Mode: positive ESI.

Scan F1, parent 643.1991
• 200.0528  0.11
• 295.1151  0.09 (C13H20NaO6+)
• 297.1081  0.12 (C16H18NaO4+)
• 313.1689  0.12
• 329.1932  0.18
• 330.9948  0.10
• 333.0963  1.00 (C17H17O7+)
• 334.1003  0.27
• 335.0456  0.09
• 339.0881  0.13 (C10H20NaO11+)
• 354.1124  0.10
• 369.0104  0.10
• 370.1737  0.10
• 373.1797  0.11 (C25H25O3+)
• 377.1930  0.10 (C19H30NaO6+)
• 380.1813  0.11
• 382.9959  0.13
• 384.0896  0.10 (C13H20O13+•)
• 390.1046  0.12
• 400.9980  0.10 (C14H9O14+)
• 403.0448  0.10
• 427.1256  0.11
• 438.1768  0.09
• 475.1198  0.09 (C21H24NaO11+)
• 572.1476  0.11 (C26H29NaO13+•)
• 581.0799  0.10
• 633.0827  0.10
• 637.2402  0.12
Assignment: The ion is C30H36NaO14+. tR 170 s.

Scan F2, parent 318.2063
• 182.0981  0.01
• 183.1244  0.01
• 184.0856  0.01
• 196.0632  0.01
• 198.1311  0.02
• 199.1443  0.02
• 200.1048  0.01
• 207.1061  0.01
• 207.1494  0.01
• 217.1455  0.01
• 218.0748  0.01
• 221.0465  0.01
• 241.1355  0.01
• 247.0923  0.01
• 249.1028  0.01
• 251.0903  0.01
• 270.1537  0.01
• 273.1674  0.01
• 280.2672  0.01
• 290.0613  0.01
• 300.1363  0.01
• 300.1952  0.20 (C19H26NO2+ (H2O lost))
• 301.0817  0.01
• 301.1989  0.04
• 302.1989  0.01
• 303.1870  0.01
• 316.1979  0.01
• 318.2073  1.00 (precursor)
Assignment: The ion is C19H28NO3+. tR 201 s.

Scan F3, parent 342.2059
• 171.1188  0.08
• 177.1206  0.10
• 178.0813  0.08
• 181.0663  0.09
• 194.0691  0.08
• 196.0894  0.14
• 197.1002  0.09
• 198.1036  0.12 (C14H14O+•)
• 203.0901  0.09
• 204.1461  0.09
• 206.1584  0.19
• 210.1472  0.07
• 217.1573  0.09
• 219.0973  0.12
• 225.0900  1.00 (C15H13O2+)
• 226.0921  0.10
• 227.0913  0.09
• 233.1209  0.12
• 243.0956  0.13
• 249.0836  0.08
• 253.0588  0.08
• 254.0554  0.08
• 261.0336  0.10
• 266.2109  0.11
• 267.0249  0.09
• 306.0591  0.09
• 325.1934  0.08
• 342.2022  0.21 (precursor)
Assignment: The ion is C21H28NO3+. tR 217 s.

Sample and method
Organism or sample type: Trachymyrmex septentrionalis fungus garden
Instrument: maXis
Extract: dichloromethane/methanol
Method: C18 reversed phase, ESI, maXis Q-TOF
Material: fungus garden
Project: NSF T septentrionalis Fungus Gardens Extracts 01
